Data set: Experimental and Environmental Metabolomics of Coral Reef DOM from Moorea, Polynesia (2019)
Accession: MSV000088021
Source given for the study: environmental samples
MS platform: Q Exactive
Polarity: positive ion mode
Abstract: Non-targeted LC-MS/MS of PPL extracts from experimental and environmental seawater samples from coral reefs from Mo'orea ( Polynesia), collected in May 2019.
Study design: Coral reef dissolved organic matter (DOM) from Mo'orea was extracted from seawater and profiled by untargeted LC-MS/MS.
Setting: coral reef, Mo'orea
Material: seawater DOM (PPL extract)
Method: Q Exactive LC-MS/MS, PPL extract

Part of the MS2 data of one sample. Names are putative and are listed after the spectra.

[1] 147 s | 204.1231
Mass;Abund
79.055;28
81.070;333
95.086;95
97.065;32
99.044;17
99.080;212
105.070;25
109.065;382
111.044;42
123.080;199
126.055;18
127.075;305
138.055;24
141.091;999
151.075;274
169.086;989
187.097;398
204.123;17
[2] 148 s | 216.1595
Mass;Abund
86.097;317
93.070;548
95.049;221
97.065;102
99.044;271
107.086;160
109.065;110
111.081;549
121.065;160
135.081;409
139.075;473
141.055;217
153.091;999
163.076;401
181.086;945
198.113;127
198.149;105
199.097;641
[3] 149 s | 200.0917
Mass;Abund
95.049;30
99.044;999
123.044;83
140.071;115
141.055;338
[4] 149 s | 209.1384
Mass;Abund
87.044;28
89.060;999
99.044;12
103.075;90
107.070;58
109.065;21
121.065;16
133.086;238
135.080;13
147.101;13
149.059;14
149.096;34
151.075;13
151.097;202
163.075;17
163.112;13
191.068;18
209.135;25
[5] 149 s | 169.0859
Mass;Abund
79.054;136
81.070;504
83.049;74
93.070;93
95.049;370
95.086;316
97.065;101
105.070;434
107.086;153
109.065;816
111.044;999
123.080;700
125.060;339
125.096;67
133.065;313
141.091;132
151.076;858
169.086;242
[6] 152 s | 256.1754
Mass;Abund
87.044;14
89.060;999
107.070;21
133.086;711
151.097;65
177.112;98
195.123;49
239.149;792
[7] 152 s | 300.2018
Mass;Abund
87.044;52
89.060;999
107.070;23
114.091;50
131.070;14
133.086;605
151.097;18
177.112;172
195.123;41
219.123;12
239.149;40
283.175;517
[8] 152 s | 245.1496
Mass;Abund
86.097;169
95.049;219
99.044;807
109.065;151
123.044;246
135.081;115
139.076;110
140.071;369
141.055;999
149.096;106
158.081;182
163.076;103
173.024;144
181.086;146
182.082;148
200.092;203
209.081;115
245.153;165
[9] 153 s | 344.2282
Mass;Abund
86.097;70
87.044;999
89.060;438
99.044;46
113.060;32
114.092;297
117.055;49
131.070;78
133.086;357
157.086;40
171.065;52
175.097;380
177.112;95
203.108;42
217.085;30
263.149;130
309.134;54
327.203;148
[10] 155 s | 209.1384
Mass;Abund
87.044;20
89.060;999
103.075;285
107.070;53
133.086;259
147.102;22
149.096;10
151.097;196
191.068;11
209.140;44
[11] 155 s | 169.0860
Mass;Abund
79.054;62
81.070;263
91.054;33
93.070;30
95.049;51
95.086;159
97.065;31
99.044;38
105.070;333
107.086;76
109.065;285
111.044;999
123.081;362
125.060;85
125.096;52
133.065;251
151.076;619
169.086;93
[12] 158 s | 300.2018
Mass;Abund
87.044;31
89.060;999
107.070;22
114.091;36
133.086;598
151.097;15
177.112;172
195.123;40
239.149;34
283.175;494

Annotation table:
1 (204.1231): C9H18NO4+; most likely C9H14O4 as [M+NH4]+. No structure assigned.
Assigned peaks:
- 81.070 = C6H9+
- 95.086 = C7H11+
- 99.080 = C6H11O+
- 109.065 = C7H9O+ (C2H9NO3 lost)
- 111.044 = C6H7O2+ (C3H11NO2 lost)
- 123.080 = C8H11O+ (CH7NO3 lost)
- 127.075 = C7H11O2+ (C2H7NO2 lost)
- 141.091 = C8H13O2+ (CH5NO2 lost)
- 151.075 = C9H11O2+ (2 H2O + NH3 lost)
- 169.086 = C9H13O3+ (H2O + NH3 lost)
- 187.097 = C9H15O4+ (NH3 lost)
- 204.123 = precursor
2 (216.1595): The ion is C11H22NO3+.
Assigned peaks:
- 93.070 = C7H9+
- 95.049 = C6H7O+
- 97.065 = C6H9O+
- 99.044 = C5H7O2+
- 107.086 = C8H11+
- 109.065 = C7H9O+
- 111.081 = C7H11O+
- 121.065 = C8H9O+ (C3H13NO2 lost)
- 135.081 = C9H11O+ (C2H11NO2 lost)
- 139.075 = C8H11O2+ (C3H11NO lost)
- 153.091 = C9H13O2+ (C2H9NO lost)
- 198.149 = C11H20NO2+ (H2O lost)
3 (200.0917): The ion is C9H14NO4+.
Assigned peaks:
- 99.044 = C5H7O2+
- 123.044 = C7H7O2+ (C2H7NO2 lost)
- 140.071 = C7H10NO2+ (C2H4O2 lost)
- 141.055 = C7H9O3+ (C2H5NO lost)
4 (209.1384): C9H21O5+; most likely C9H20O5 as [M+H]+. No structure assigned.
Assigned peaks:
- 89.060 = C4H9O2+
- 103.075 = C5H11O2+
- 107.070 = C4H11O3+
- 133.086 = C6H13O3+ (C3H8O2 lost)
- 151.097 = C6H15O4+ (C3H6O lost)
5 (169.0859): The ion is C9H13O3+.
Assigned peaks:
- 79.054 = C6H7+ (C3H6O3 lost)
- 81.070 = C6H9+ (C3H4O3 lost)
- 83.049 = C5H7O+ (C4H6O2 lost)
- 93.070 = C7H9+ (C2H4O3 lost)
- 95.049 = C6H7O+ (C3H6O2 lost)
- 95.086 = C7H11+ (C2H2O3 lost)
- 97.065 = C6H9O+ (C3H4O2 lost)
- 105.070 = C8H9+ (CH2O2 + H2O lost)
- 107.086 = C8H11+ (CH2O3 lost)
- 109.065 = C7H9O+ (C2H4O2 lost)
- 111.044 = C6H7O2+ (C3H6O lost)
- 123.080 = C8H11O+ (CH2O2 lost)
- 125.060 = C7H9O2+ (C2H4O lost)
- 125.096 = C8H13O+ (CO2 lost)
- 133.065 = C9H9O+ (2 H2O lost)
- 141.091 = C8H13O2+ (CO lost)
- 151.076 = C9H11O2+ (H2O lost)
- 169.086 = precursor
6 (256.1754): C10H22O6, seen as [M+NH4]+; assigned to pentaethylene glycol, OCCOCCOCCOCCOCCO. Likely class: Organooxygen compounds.
Assigned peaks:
- 89.060 = C4H9O2+ (*CCOCCO)
- 133.086 = C6H13O3+ (*CCOCCOCCO)
- 151.097 = C6H15O4+ (*OCCOCCOCCO)
- 177.112 = C8H17O4+ (*CCOCCOCCOCCO)
- 195.123 = C8H19O5+ (*OCCOCCOCCOCCO)
- 239.149 = C10H23O6+ (NH3 lost)
Ranked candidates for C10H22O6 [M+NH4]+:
- pentaethylene glycol, OCCOCCOCCOCCOCCO: 0.91
- none of these: 0.09
7 (300.2018): C12H26O7, seen as [M+NH4]+; assigned to Hexaethylene glycol, OCCOCCOCCOCCOCCOCCO. Likely class: Organooxygen compounds.
Assigned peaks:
- 87.044 = C4H7O2+
- 89.060 = C4H9O2+ (*CCOCCO)
- 133.086 = C6H13O3+ (*CCOCCOCCO)
- 195.123 = C8H19O5+ (*OCCOCCOCCOCCO)
- 283.175 = C12H27O7+ (NH3 lost)
Ranked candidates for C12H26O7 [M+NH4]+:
- Hexaethylene glycol, OCCOCCOCCOCCOCCOCCO: 0.95
- none of these: 0.05
8 (245.1496): The ion is C11H21N2O4+.
Assigned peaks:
- 86.097 = C5H12N+
- 95.049 = C6H7O+
- 99.044 = C5H7O2+
- 109.065 = C7H9O+
- 123.044 = C7H7O2+
- 135.081 = C9H11O+
- 139.076 = C8H11O2+
- 140.071 = C7H10NO2+
- 141.055 = C7H9O3+
- 149.096 = C10H13O+ (CH8N2O3 lost)
- 158.081 = C7H12NO3+ (C4H9NO lost)
- 163.076 = C10H11O2+ (CH10N2O2 lost)
- 181.086 = C10H13O3+ (CH8N2O lost)
- 182.082 = C9H12NO3+ (C2H9NO lost)
- 200.092 = C9H14NO4+ (C2H7N lost)
9 (344.2282): The ion is C14H34NO8+.
Assigned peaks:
- 87.044 = C4H7O2+
- 89.060 = C4H9O2+
- 99.044 = C5H7O2+
- 117.055 = C5H9O3+
- 131.070 = C6H11O3+
- 133.086 = C6H13O3+
- 157.086 = C8H13O3+
- 171.065 = C8H11O4+
- 175.097 = C8H15O4+
- 177.112 = C8H17O4+
- 263.149 = C12H23O6+ (C2H11NO2 lost)
10 (209.1384): The ion is C9H21O5+.
Assigned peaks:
- 89.060 = C4H9O2+
- 103.075 = C5H11O2+
- 107.070 = C4H11O3+
- 133.086 = C6H13O3+ (C3H8O2 lost)
- 151.097 = C6H15O4+ (C3H6O lost)
- 209.140 = precursor
11 (169.0860): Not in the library, but it fragments like Terrein (CC=CC1=CC(=O)C(O)C1O) offset by +14.0157 = +CH2. Likely C9H12O3, observed as [M+H]+. The formula is firmer than the structure.
Assigned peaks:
- 79.054 = C6H7+ (C3H6O3 lost)
- 81.070 = C6H9+ (C3H4O3 lost)
- 91.054 = C7H7+ (C2H6O3 lost)
- 93.070 = C7H9+ (C2H4O3 lost)
- 95.049 = C6H7O+ (C3H6O2 lost)
- 95.086 = C7H11+ (C2H2O3 lost)
- 105.070 = C8H9+ (CH2O2 + H2O lost)
- 107.086 = C8H11+ (CH2O3 lost)
- 109.065 = C7H9O+ (C2H4O2 lost)
- 111.044 = C6H7O2+ (C3H6O lost)
- 123.081 = C8H11O+ (CH2O2 lost)
- 125.060 = C7H9O2+ (C2H4O lost)
- 133.065 = C9H9O+ (2 H2O lost)
- 151.076 = C9H11O2+ (H2O lost)
- 169.086 = precursor
12 (300.2018): C12H26O7, seen as [M+NH4]+; assigned to Hexaethylene glycol, OCCOCCOCCOCCOCCOCCO.
Assigned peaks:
- 89.060 = C4H9O2+ (*CCOCCO)
- 133.086 = C6H13O3+ (*CCOCCOCCO)
- 195.123 = C8H19O5+ (*OCCOCCOCCOCCO)
- 283.175 = C12H27O7+ (NH3 lost)
Ranked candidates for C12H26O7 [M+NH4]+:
- Hexaethylene glycol, OCCOCCOCCOCCOCCOCCO: 0.95
- none of these: 0.05
